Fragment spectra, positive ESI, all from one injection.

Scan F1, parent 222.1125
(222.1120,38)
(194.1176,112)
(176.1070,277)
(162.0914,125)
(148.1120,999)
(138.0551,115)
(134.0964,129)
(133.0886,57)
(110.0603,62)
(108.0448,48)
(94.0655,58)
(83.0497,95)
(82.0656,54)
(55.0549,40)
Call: Likely formula C12H15NO3 ([M+H]+, ion C12H16NO3+). Retention time: 3.0 min.
Annotated peaks: m/z 222.1120 precursor; m/z 194.1176 C11H16NO2+ (CO lost); m/z 176.1070 C11H14NO+ (CH2O2 lost); m/z 162.0914 C10H12NO+ (C2H4O2 lost); m/z 148.1120 C10H14N+ (C2H2O3 lost); m/z 138.0551 C7H8NO2+ (C5H8O lost); m/z 134.0964 C9H12N+ (C3H4O3 lost); m/z 110.0603 C6H8NO+; m/z 108.0448 C6H6NO+; m/z 94.0655 C6H8N+; m/z 83.0497 C5H7O+; m/z 82.0656 C5H8N+; m/z 55.0549 C4H7+
Possible structures for C12H15NO3 [M+H]+ (probability): CCC(C)C1C(=O)OCc2ccc(C=O)n21 15%; CC(C)CC1C(=O)OCc2ccc(C=O)n21 12%; Cc1ccc(C=O)n1C1C(=O)OC(C)C1C (in silico) 3%; not listed 70%

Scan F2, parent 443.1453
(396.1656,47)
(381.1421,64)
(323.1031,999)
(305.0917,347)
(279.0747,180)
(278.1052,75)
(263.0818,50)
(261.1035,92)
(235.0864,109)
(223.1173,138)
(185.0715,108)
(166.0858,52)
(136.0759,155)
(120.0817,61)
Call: Unknown. Retention time: 3.2 min.

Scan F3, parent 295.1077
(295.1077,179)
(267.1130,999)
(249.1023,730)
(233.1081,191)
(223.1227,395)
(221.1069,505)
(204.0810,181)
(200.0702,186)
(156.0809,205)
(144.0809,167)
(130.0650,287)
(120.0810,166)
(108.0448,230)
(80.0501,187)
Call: Likely formula C17H14N2O3 ([M+H]+, ion C17H15N2O3+). Retention time: 3.2 min.
Annotated peaks: m/z 295.1077 precursor; m/z 267.1130 C16H15N2O2+ (CO lost); m/z 249.1023 C16H13N2O+ (CH2O2 lost); m/z 233.1081 C16H13N2+ (CH2O3 lost); m/z 223.1227 C15H15N2+ (C2O3 lost); m/z 221.1069 C15H13N2+ (C2H2O3 lost); m/z 204.0810 C15H10N+ (C2H5NO3 lost); m/z 200.0702 C12H10NO2+ (C5H5NO lost); m/z 156.0809 C11H10N+; m/z 144.0809 C10H10N+; m/z 130.0650 C9H8N+; m/z 120.0810 C8H10N+; m/z 108.0448 C6H6NO+; m/z 80.0501 C5H6N+
Possible structures for C17H14N2O3 [M+H]+ (probability): O=Cc1ccc2n1C(Cc1c[nH]c3ccccc13)C(=O)OC2 10%; O=Cc1ccc2n1C(C(=O)O)Cc1c([nH]c3ccccc13)C2 (in silico) 4%; not listed 86%

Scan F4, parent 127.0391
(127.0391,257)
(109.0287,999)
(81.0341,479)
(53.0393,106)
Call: The ion is C6H7O3+. Retention time: 3.1 min.
Annotated peaks: m/z 127.0391 precursor; m/z 109.0287 C6H5O2+ (H2O lost); m/z 81.0341 C5H5O+ (CH2O2 lost); m/z 53.0393 C4H5+ (C2H2O3 lost)

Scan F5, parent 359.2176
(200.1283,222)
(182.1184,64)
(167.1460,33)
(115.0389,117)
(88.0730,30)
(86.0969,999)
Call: Likely formula C17H30N2O6 ([M+H]+, ion C17H31N2O6+). Likely class: Carboxylic acids and derivatives. Retention time: 3.2 min.
Annotated peaks: m/z 200.1283 C10H18NO3+; m/z 182.1184 C10H16NO2+; m/z 115.0389 C5H7O3+; m/z 86.0969 C5H12N+
Possible structures for C17H30N2O6 [M+H]+ (probability): CCC(C)C(NC(=O)C(NC(=O)CCCC(=O)O)C(C)CC)C(=O)O (in silico) 12%; not listed 88%

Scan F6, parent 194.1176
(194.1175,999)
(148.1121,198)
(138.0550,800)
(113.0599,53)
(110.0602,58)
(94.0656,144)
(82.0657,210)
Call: The ion is C11H16NO2+. Possibly formed in the source. Retention time: 3.2 min.
Annotated peaks: m/z 194.1175 precursor; m/z 148.1121 C10H14N+ (CH2O2 lost); m/z 138.0550 C7H8NO2+ (C4H8 lost); m/z 113.0599 C6H9O2+ (C5H7N lost); m/z 110.0602 C6H8NO+ (C5H8O lost); m/z 94.0656 C6H8N+; m/z 82.0657 C5H8N+

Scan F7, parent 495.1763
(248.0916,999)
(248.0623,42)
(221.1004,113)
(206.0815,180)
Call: No confident match or formula. Retention time: 3.1 min.

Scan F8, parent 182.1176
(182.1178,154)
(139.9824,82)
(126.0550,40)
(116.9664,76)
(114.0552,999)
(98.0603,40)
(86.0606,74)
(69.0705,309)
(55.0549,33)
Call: The ion is C10H16NO2+. Retention time: 3.2 min.
Annotated peaks: m/z 182.1178 precursor; m/z 126.0550 C6H8NO2+ (C4H8 lost); m/z 114.0552 C5H8NO2+ (C5H8 lost); m/z 98.0603 C5H8NO+ (C5H8O lost); m/z 86.0606 C4H8NO+ (C6H8O lost); m/z 69.0705 C5H9+
Possible structures for C10H15NO2 [M+H]+ (probability): 3-methyl-1-(3-methylbut-2-enyl)pyrrolidine-2,5-dione, CC(C)=CCN1C(=O)CC(C)C1=O 13%; 3-methyl-1-pent-2-enylpyrrolidine-2,5-dione, CCC=CCN1C(=O)CC(C)C1=O 7%; 1-pent-4-enylpiperidine-2,6-dione, C=CCCCN1C(=O)CCCC1=O 5%; not listed 75%

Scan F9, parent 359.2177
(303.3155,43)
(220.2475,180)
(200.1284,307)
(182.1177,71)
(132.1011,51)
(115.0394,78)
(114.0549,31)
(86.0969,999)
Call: Likely formula C17H30N2O6 ([M+H]+, ion C17H31N2O6+). Likely class: Carboxylic acids and derivatives. Retention time: 3.1 min.
Annotated peaks: m/z 200.1284 C10H18NO3+; m/z 182.1177 C10H16NO2+; m/z 115.0394 C5H7O3+; m/z 86.0969 C5H12N+
Possible structures for C17H30N2O6 [M+H]+ (probability): CCC(C)C(NC(=O)C(NC(=O)CCCC(=O)O)C(C)CC)C(=O)O (in silico) 12%; not listed 88%

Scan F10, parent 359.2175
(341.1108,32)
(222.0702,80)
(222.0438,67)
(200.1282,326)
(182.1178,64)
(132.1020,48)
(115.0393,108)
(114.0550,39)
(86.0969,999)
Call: Likely formula C17H30N2O6 ([M+H]+, ion C17H31N2O6+). Likely class: Carboxylic acids and derivatives. Retention time: 3.2 min.
Annotated peaks: m/z 200.1282 C10H18NO3+; m/z 182.1178 C10H16NO2+; m/z 132.1020 C6H14NO2+; m/z 115.0393 C5H7O3+; m/z 86.0969 C5H12N+
Possible structures for C17H30N2O6 [M+H]+ (probability): CCC(C)C(NC(=O)C(NC(=O)CCCC(=O)O)C(C)CC)C(=O)O (in silico) 12%; not listed 88%

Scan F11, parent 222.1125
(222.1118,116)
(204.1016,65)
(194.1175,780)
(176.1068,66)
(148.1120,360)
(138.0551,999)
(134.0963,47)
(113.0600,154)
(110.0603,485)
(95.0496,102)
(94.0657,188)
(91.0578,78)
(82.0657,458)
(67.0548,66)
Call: Likely formula C12H15NO3 ([M+H]+, ion C12H16NO3+). Retention time: 3.2 min.
Annotated peaks: m/z 222.1118 precursor; m/z 204.1016 C12H14NO2+ (H2O lost); m/z 194.1175 C11H16NO2+ (CO lost); m/z 176.1068 C11H14NO+ (CH2O2 lost); m/z 148.1120 C10H14N+ (C2H2O3 lost); m/z 138.0551 C7H8NO2+ (C5H8O lost); m/z 134.0963 C9H12N+ (C3H4O3 lost); m/z 113.0600 C6H9O2+; m/z 110.0603 C6H8NO+; m/z 95.0496 C6H7O+; m/z 94.0657 C6H8N+; m/z 82.0657 C5H8N+; m/z 67.0548 C5H7+
Possible structures for C12H15NO3 [M+H]+ (probability): CCC(C)C1C(=O)OCc2ccc(C=O)n21 31%; Cc1ccc(C=O)n1C1C(=O)OC(C)C1C (in silico) 3%; not listed 66%

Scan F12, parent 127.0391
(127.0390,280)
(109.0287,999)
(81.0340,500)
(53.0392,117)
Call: The ion is C6H7O3+. Retention time: 3.2 min.
Annotated peaks: m/z 127.0390 precursor; m/z 109.0287 C6H5O2+ (H2O lost); m/z 81.0340 C5H5O+ (CH2O2 lost); m/z 53.0392 C4H5+ (C2H2O3 lost)

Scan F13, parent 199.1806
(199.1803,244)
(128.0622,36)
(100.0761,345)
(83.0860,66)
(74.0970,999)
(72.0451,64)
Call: Likely formula C11H22N2O ([M+H]+, ion C11H23N2O+). Likely class: Organic carbonic acids and derivatives. Retention time: 3.1 min.
Annotated peaks: m/z 199.1803 precursor; m/z 100.0761 C5H10NO+ (C6H13N lost); m/z 83.0860 C6H11+; m/z 74.0970 C4H12N+; m/z 72.0451 C3H6NO+
Possible structures for C11H22N2O [M+H]+ (probability): 3-cyclohexyl-1,1-diethylurea, CCN(CC)C(=O)NC1CCCCC1 20%; not listed 80%

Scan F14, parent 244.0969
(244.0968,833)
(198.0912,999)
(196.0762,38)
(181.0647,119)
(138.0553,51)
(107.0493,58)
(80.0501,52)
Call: The ion is C14H14NO3+. Retention time: 3.3 min.
Annotated peaks: m/z 244.0968 precursor; m/z 198.0912 C13H12NO+ (CH2O2 lost); m/z 181.0647 C13H9O+ (CH5NO2 lost); m/z 138.0553 C7H8NO2+; m/z 107.0493 C7H7O+; m/z 80.0501 C5H6N+

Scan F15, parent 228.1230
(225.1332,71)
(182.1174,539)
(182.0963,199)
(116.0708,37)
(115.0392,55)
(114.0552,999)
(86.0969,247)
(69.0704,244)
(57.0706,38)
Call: The ion is C11H18NO4+. Likely class: Carboxylic acids and derivatives. Retention time: 3.1 min.
Annotated peaks: m/z 182.1174 C10H16NO2+ (CH2O2 lost); m/z 115.0392 C5H7O3+; m/z 114.0552 C5H8NO2+; m/z 86.0969 C5H12N+; m/z 69.0704 C5H9+
Possible structures (probability): CCC(C)C(C(=O)O)N1C(=O)CC(C)C1=O as [M+H]+ 6%; CCC(C)C(NC(=O)C(C)CC(=O)O)C(=O)O as [M+H-H2O]+ (in silico) 4%; not listed 90%

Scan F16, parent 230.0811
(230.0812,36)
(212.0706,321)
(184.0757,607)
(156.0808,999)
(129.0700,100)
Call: Formula C13H11NO3 ([M+H]+), rings plus double bonds: 9. No structure assigned. Retention time: 3.2 min.
Annotated peaks: m/z 230.0812 precursor; m/z 212.0706 C13H10NO2+ (H2O lost); m/z 184.0757 C12H10NO+ (CH2O2 lost); m/z 156.0808 C11H10N+ (C2H2O3 lost); m/z 129.0700 C10H9+

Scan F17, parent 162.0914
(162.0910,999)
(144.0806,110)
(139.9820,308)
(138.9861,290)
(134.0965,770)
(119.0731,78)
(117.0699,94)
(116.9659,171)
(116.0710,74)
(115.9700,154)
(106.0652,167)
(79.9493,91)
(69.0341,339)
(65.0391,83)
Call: The ion is C10H12NO+. Retention time: 3.2 min.
Annotated peaks: m/z 162.0910 precursor; m/z 144.0806 C10H10N+ (H2O lost); m/z 134.0965 C9H12N+ (CO lost); m/z 119.0731 C8H9N+•; m/z 117.0699 C9H9+ (CH3NO lost); m/z 106.0652 C7H8N+ (C3H4O lost); m/z 69.0341 C4H5O+ (C6H7N lost); m/z 65.0391 C5H5+ (C5H7NO lost)
Possible structures for C10H11NO [M+H]+ (probability): 2-methyl-N-phenylprop-2-enamide, C=C(C)C(=O)Nc1ccccc1 10%; not listed 90%

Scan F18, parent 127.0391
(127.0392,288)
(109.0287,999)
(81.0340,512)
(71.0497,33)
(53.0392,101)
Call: The ion is C6H7O3+. Retention time: 3.2 min.
Annotated peaks: m/z 127.0392 precursor; m/z 109.0287 C6H5O2+ (H2O lost); m/z 81.0340 C5H5O+ (CH2O2 lost); m/z 53.0392 C4H5+ (C2H2O3 lost)

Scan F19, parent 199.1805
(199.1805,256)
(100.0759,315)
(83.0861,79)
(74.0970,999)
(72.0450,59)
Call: Likely formula C11H22N2O ([M+H]+, ion C11H23N2O+). Likely class: Organic carbonic acids and derivatives. Retention time: 3.2 min.
Annotated peaks: m/z 199.1805 precursor; m/z 100.0759 C5H10NO+ (C6H13N lost); m/z 83.0861 C6H11+; m/z 74.0970 C4H12N+; m/z 72.0450 C3H6NO+
Possible structures for C11H22N2O [M+H]+ (probability): 3-cyclohexyl-1,1-diethylurea, CCN(CC)C(=O)NC1CCCCC1 20%; not listed 80%

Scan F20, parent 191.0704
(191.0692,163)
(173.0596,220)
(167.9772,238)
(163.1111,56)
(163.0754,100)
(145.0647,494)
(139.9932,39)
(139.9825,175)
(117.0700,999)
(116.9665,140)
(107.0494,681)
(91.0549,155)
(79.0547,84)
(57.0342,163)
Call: The ion is C11H11O3+. Retention time: 3.2 min.
Annotated peaks: m/z 191.0692 precursor; m/z 173.0596 C11H9O2+ (H2O lost); m/z 163.0754 C10H11O2+ (CO lost); m/z 145.0647 C10H9O+ (CH2O2 lost); m/z 117.0700 C9H9+ (C2H2O3 lost); m/z 107.0494 C7H7O+ (C4H4O2 lost); m/z 91.0549 C7H7+; m/z 79.0547 C6H7+; m/z 57.0342 C3H5O+
Possible structures for C11H12O4 [M+H-H2O]+ (probability): Benzylsuccinic acid, O=C(O)CC(Cc1ccccc1)C(=O)O 30%; not listed 70%

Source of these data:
The study covers: Botrytis cinerea, Bacillus subtilis
Mass spectrometer: Q Exactive HF
Study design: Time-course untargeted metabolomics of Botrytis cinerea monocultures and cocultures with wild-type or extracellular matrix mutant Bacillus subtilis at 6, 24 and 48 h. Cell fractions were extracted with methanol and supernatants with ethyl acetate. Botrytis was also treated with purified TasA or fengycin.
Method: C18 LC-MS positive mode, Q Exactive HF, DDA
Project: Botrytis-Bacillus - Interaction
